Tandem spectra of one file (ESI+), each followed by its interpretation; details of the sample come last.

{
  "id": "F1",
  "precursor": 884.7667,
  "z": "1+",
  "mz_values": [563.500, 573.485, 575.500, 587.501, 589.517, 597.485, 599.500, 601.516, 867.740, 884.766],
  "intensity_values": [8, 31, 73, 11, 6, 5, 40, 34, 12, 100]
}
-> Lipid: TG 53:5 (C56H98O6, [M+NH4]+). Elutes at 608 s.
Peak formulas, by exact mass: 563.500: C36H67O4+; 573.485: C37H65O4+; 575.500: C37H67O4+; 587.501: C38H67O4+; 589.517: C38H69O4+; 597.485: C39H65O4+; 599.500: C39H67O4+; 601.516: C39H69O4+; 867.740: C56H99O6+ loss of NH3; 884.766: precursor

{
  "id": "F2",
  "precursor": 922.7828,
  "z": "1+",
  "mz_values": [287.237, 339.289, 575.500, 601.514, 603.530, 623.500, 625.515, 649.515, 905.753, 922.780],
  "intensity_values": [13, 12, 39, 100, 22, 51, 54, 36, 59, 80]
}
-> [M+NH4]+ of TG 56:7, C59H100O6 (rule-based lipid annotation). Elutes at 608 s.
Peak formulas, by exact mass: 287.237: C20H31O+; 339.289: C21H39O3+; 575.500: C37H67O4+; 623.500: C41H67O4+; 625.515: C41H69O4+; 649.515: C43H69O4+; 905.753: C59H101O6+ loss of NH3; 922.780: precursor

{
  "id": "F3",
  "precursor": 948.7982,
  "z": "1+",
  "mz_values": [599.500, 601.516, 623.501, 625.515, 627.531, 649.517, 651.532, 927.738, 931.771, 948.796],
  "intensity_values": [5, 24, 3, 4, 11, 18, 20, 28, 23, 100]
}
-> Level 3: TG 58:8 | C61H102O6 | [M+NH4]+. Elutes at 610 s.
Peak formulas, by exact mass: 599.500: C39H67O4+; 601.516: C39H69O4+; 623.501: C41H67O4+; 625.515: C41H69O4+; 627.531: C41H71O4+; 649.517: C43H69O4+; 651.532: C43H71O4+; 931.771: C61H103O6+ loss of NH3; 948.796: precursor

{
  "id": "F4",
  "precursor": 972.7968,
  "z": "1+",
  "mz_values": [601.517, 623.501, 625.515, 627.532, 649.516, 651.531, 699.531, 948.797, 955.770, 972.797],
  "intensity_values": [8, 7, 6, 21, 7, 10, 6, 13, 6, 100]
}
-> Ion formula C63H106NO6+; adduct and structure open. Elutes at 610 s.
Peak formulas, by exact mass: 601.517: C39H69O4+; 623.501: C41H67O4+; 627.532: C41H71O4+; 649.516: C43H69O4+; 651.531: C43H71O4+; 699.531: C47H71O4+; 955.770: C63H103O6+ loss of NH3; 972.797: precursor

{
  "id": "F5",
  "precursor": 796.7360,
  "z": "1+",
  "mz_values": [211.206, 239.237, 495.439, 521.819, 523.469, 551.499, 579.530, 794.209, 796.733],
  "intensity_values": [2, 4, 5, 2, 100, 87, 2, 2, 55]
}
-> [M+NH4]+ of TG 46:0, C49H94O6 (rule-based lipid annotation). Elutes at 613 s.
Peak formulas, by exact mass: 495.439: C31H59O4+; 523.469: C33H63O4+; 796.733: precursor

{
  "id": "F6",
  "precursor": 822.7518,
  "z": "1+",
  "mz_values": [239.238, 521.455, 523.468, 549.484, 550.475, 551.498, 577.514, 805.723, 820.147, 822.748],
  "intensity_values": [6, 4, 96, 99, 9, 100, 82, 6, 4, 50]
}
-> Level 3: TG 48:1 | C51H96O6 | [M+NH4]+. Sum composition; the individual chains are not resolved. Elutes at 614 s.
Peak formulas, by exact mass: 239.238: C16H31O+; 521.455: C33H61O4+; 805.723: C51H97O6+ loss of NH3; 822.748: precursor

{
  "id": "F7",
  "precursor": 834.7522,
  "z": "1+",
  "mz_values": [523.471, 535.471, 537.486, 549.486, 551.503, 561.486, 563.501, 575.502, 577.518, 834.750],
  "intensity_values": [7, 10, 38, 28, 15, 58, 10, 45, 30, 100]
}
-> triacylglycerol; TG 49:2; C52H96O6; [M+NH4]+. Only the total of carbons and double bonds is known. Elutes at 614 s.
Peak formulas, by exact mass: 523.471: C33H63O4+; 535.471: C34H63O4+; 537.486: C34H65O4+; 549.486: C35H65O4+; 551.503: C35H67O4+; 561.486: C36H65O4+; 563.501: C36H67O4+; 575.502: C37H67O4+; 577.518: C37H69O4+; 834.750: precursor

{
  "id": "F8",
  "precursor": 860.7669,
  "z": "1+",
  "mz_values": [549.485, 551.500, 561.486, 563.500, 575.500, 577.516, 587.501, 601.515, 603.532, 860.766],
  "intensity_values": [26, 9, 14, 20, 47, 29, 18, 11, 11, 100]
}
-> Lipid: TG 51:3 (C54H98O6, [M+NH4]+). Elutes at 616 s.
Peak formulas, by exact mass: 549.485: C35H65O4+; 551.500: C35H67O4+; 561.486: C36H65O4+; 563.500: C36H67O4+; 575.500: C37H67O4+; 577.516: C37H69O4+; 587.501: C38H67O4+; 603.532: C39H71O4+; 860.766: precursor

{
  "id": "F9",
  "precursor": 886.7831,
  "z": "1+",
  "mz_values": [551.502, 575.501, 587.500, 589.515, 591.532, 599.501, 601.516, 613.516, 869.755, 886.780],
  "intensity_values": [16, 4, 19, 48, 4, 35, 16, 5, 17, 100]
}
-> Level 3: TG 53:4 | C56H100O6 | [M+NH4]+. Elutes at 617 s.
Peak formulas, by exact mass: 551.502: C35H67O4+; 575.501: C37H67O4+; 587.500: C38H67O4+; 589.515: C38H69O4+; 591.532: C38H71O4+; 599.501: C39H67O4+; 601.516: C39H69O4+; 613.516: C40H69O4+; 869.755: C56H101O6+ loss of NH3; 886.780: precursor

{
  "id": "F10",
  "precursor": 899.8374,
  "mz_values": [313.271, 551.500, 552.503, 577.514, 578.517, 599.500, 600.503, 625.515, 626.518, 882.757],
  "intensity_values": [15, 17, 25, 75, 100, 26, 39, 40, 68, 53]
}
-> Unknown. Elutes at 617 s.

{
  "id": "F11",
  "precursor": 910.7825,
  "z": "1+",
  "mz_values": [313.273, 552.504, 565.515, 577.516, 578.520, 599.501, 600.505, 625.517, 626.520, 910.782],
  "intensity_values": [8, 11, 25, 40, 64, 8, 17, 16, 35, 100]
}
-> [M+NH4]+ of TG 55:6, C58H100O6 (rule-based lipid annotation). Elutes at 617 s.
Peak formulas, by exact mass: 313.273: C19H37O3+; 577.516: C37H69O4+; 599.501: C39H67O4+; 625.517: C41H69O4+; 910.782: precursor

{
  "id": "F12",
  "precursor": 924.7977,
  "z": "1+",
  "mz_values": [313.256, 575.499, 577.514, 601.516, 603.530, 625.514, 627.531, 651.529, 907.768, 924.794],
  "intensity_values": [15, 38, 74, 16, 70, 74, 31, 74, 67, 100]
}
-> Level 3: TG 56:6 | C59H102O6 | [M+NH4]+. Elutes at 618 s.
Peak formulas, by exact mass: 575.499: C37H67O4+; 601.516: C39H69O4+; 627.531: C41H71O4+; 924.794: precursor

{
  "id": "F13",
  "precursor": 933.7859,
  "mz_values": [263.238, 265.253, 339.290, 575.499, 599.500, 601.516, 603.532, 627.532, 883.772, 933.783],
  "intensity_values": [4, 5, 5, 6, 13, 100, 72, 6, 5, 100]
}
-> Unknown. Elutes at 623 s.

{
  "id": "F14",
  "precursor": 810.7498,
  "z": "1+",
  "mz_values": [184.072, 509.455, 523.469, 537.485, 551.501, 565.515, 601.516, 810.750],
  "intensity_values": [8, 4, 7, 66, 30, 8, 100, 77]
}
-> Lipid: TG 47:0 (C50H96O6, [M+NH4]+). Elutes at 624 s.
Peak formulas, by exact mass: 523.469: C33H63O4+; 537.485: C34H65O4+; 551.501: C35H67O4+; 565.515: C36H69O4+; 810.750: precursor

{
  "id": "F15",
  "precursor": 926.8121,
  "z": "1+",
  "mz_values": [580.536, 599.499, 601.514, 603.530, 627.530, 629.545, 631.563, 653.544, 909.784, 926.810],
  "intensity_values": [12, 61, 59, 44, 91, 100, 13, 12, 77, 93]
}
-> Lipid: TG 56:5 (C59H104O6, [M+NH4]+). Sum composition; the individual chains are not resolved. Elutes at 625 s.
Peak formulas, by exact mass: 599.499: C39H67O4+; 631.563: C41H75O4+; 926.810: precursor

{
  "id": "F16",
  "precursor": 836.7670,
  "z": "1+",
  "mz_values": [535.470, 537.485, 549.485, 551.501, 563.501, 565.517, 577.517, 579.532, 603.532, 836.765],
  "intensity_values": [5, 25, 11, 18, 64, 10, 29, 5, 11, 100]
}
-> [M+NH4]+ of TG 49:1, C52H98O6 (rule-based lipid annotation). Sum composition; the individual chains are not resolved. Elutes at 627 s.
Peak formulas, by exact mass: 535.470: C34H63O4+; 537.485: C34H65O4+; 549.485: C35H65O4+; 551.501: C35H67O4+; 563.501: C36H67O4+; 565.517: C36H69O4+; 577.517: C37H69O4+; 579.532: C37H71O4+; 836.765: precursor

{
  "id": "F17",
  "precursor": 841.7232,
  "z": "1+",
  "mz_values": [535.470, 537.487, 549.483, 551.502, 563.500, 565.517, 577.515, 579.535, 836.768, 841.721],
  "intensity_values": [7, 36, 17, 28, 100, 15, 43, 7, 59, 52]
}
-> Best ion formula, uncertain: C52H98NaO6+. Elutes at 627 s.
Peak formulas, by exact mass: 549.483: C33H66NaO4+; 577.515: C35H70NaO4+; 841.721: precursor

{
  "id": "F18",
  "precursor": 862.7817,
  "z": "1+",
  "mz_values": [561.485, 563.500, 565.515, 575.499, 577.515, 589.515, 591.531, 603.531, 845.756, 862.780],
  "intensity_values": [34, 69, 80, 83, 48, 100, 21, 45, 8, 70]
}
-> [M+NH4]+ of TG 51:2, C54H100O6 (rule-based lipid annotation). Elutes at 627 s.
Peak formulas, by exact mass: 561.485: C36H65O4+; 563.500: C36H67O4+; 577.515: C37H69O4+; 591.531: C38H71O4+; 603.531: C39H71O4+; 845.756: C54H101O6+ loss of NH3; 862.780: precursor

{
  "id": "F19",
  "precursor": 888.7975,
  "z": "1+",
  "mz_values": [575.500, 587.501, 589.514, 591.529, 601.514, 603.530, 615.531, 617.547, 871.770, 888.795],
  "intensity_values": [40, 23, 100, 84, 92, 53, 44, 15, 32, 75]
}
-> Lipid: TG 53:3 (C56H102O6, [M+NH4]+). Elutes at 627 s.
Peak formulas, by exact mass: 575.500: C37H67O4+; 587.501: C38H67O4+; 615.531: C40H71O4+; 617.547: C40H73O4+; 871.770: C56H103O6+ loss of NH3; 888.795: precursor

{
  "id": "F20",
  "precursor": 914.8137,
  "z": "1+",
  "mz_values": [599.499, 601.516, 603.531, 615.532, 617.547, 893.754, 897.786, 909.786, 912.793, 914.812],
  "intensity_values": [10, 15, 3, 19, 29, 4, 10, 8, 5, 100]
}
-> Level 3: TG 55:4 | C58H104O6 | [M+NH4]+. Elutes at 630 s.
Peak formulas, by exact mass: 601.516: C39H69O4+; 603.531: C39H71O4+; 615.532: C40H71O4+; 617.547: C40H73O4+; 897.786: C58H105O6+ loss of NH3; 914.812: precursor

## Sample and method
Organism or sample type: Rattus norvegicus
Preparation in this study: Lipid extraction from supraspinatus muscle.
Material: supraspinatus muscle
Setting: right shoulder
Health: rotator cuff tear
Time: 60 days after surgery
Data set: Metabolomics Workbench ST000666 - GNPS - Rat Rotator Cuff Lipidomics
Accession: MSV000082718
